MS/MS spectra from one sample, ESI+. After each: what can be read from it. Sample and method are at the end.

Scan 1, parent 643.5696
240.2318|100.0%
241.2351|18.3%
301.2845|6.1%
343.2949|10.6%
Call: Unassigned. RT 261 s.

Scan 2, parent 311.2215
81.0704|43.9% (C6H9+)
93.0702|42.3% (C7H9+)
95.0859|67.8% (C7H11+)
99.0807|55.8% (C6H11O+)
107.0858|44.0% (C8H11+)
109.1014|53.5% (C8H13+)
133.1011|41.1% (C10H13+ (C8H18O4 lost))
275.1999|58.6% (C18H27O2+ (2 H2O lost))
277.1841|43.8%
293.2103|100.0% (C18H29O3+ (H2O lost))
Call: Ion formula C18H31O4+; adduct and structure open. RT 253 s.

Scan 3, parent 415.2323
83.0860|24.4% (C6H11+)
97.1015|86.8% (C7H13+)
107.0857|22.4% (C8H11+)
125.0961|100.0%
135.0803|10.9% (C9H11O+)
171.1013|14.7% (C9H15O3+)
189.1118|76.8% (C9H17O4+)
227.1273|51.7% (C12H19O4+ (C9H16O4 lost))
397.2215|10.8% (C21H33O7+ (H2O lost))
415.2323|54.7% (C21H35O8+ (precursor))
Call: Ion formula C21H35O8+; adduct and structure open. RT 245 s.

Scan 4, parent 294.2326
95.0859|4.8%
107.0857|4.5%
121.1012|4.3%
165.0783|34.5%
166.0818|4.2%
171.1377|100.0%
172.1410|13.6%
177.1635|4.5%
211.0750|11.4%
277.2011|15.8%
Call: No confident match or formula. RT 260 s.

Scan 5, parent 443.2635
93.0703|49.6% (C7H9+)
95.0860|49.4% (C7H11+)
97.1016|64.0% (C7H13+)
99.0444|53.5% (C5H7O2+)
107.0858|63.6% (C8H11+)
125.0961|100.0%
135.1168|71.0% (C10H15+)
189.1120|53.2% (C9H17O4+)
217.1427|50.4% (C11H21O4+)
227.1270|49.1% (C12H19O4+)
Call: Ion formula C23H39O8+; adduct and structure open. RT 273 s.

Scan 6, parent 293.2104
81.0704|37.1% (C6H9+)
93.0703|33.6% (C7H9+)
95.0495|36.6% (C6H7O+ (C12H22O2 lost))
95.0859|33.8% (C7H11+ (C11H18O3 lost))
107.0857|48.4% (C8H11+ (C10H18O3 lost))
133.1011|31.9% (C10H13+ (C8H16O3 lost))
149.0959|48.8% (C10H13O+ (C8H16O2 lost))
151.1116|38.3% (C10H15O+ (C8H14O2 lost))
275.2000|100.0% (C18H27O2+ (H2O lost))
293.2101|55.5% (C18H29O3+ (precursor))
Call: Ion formula C18H29O3+; adduct and structure open. RT 277 s.

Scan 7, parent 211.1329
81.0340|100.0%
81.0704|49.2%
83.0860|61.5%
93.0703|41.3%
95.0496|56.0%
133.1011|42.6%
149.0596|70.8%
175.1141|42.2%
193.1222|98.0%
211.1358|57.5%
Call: No confident match or formula. RT 250 s.

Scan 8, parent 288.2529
88.0762|100.0% (C4H10NO+)
89.0794|5.2%
95.0859|4.1% (C7H11+ (C9H23NO3 lost))
106.0865|21.9% (C4H12NO2+ (C12H22O lost))
227.2002|51.0% (C14H27O2+ (C2H7NO lost))
228.2036|8.6%
288.2533|40.4% (C16H34NO3+ (precursor))
Call: Formula C16H33NO3, ion [M+H]+. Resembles Lauryl diethanolamide (CCCCCCCCCCCC(=O)N(CCO)CCO) but not peak for peak; possibly an isomer. The spectrum does not place double bonds or branches. Class: Fatty Acyls. RT 278 s.

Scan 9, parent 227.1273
81.0704|18.2% (C6H9+ (C6H10O4 lost))
83.0860|18.4% (C6H11+ (C6H8O4 lost))
95.0859|31.7% (C7H11+ (C5H8O4 lost))
97.1015|35.6% (C7H13+ (C5H6O4 lost))
107.0857|14.5% (C8H11+ (C4H8O4 lost))
109.1014|40.5% (C8H13+ (C4H6O4 lost))
125.0961|43.3%
175.1479|20.5%
189.1119|25.1% (C9H17O4+ (C3H2 lost))
227.1273|100.0% (C12H19O4+ (precursor))
Call: Ion formula C12H19O4+; adduct and structure open. May be an in-source fragment. RT 243 s.

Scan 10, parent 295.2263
81.0704|55.5% (C6H9+)
93.0702|35.5% (C7H9+)
95.0859|61.8% (C7H11+)
107.0857|52.9% (C8H11+ (C10H20O3 lost))
109.1014|40.1% (C8H13+ (C10H18O3 lost))
121.1012|68.5% (C9H13+ (C9H18O3 lost))
123.0804|29.7%
135.1167|31.7% (C10H15+ (C8H16O3 lost))
149.1344|32.1%
177.1635|100.0% (C13H21+ (C5H10O3 lost))
Call: C18H31O3+; most likely C18H30O3 as [M+H]+. No structure assigned. RT 272 s.

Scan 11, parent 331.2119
83.0860|20.3% (C6H11+)
97.1015|39.2% (C7H13+)
107.0858|11.7% (C8H11+)
111.0806|9.4% (C7H11O+)
125.0961|62.2%
143.1065|12.5% (C8H15O2+ (C9H16O4 lost))
171.1013|15.5% (C9H15O3+ (C8H16O3 lost))
175.0963|19.9% (C8H15O4+ (C9H16O2 lost))
189.1119|100.0% (C9H17O4+ (C8H14O2 lost))
190.1152|12.2%
Call: C17H31O6+; most likely C17H30O6 as [M+H]+. No structure assigned. RT 268 s.
Chance of each structure for C17H30O6 [M+H]+: O=C(O)CCCCCCCOC(=O)CCCCCCCC(=O)O (in silico) (0.10); not listed (0.90)

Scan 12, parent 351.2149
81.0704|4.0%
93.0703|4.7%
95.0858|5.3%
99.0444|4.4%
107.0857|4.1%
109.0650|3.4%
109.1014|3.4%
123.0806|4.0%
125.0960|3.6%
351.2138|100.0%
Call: Not annotated. RT 248 s.

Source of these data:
Listed for the study as a whole: Homo sapiens, environmental samples
Mass spectrometer: Orbitrap (Q-Exactive)
Preparation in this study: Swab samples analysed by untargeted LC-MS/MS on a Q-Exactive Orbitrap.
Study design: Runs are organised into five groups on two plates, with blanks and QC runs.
Material: swab
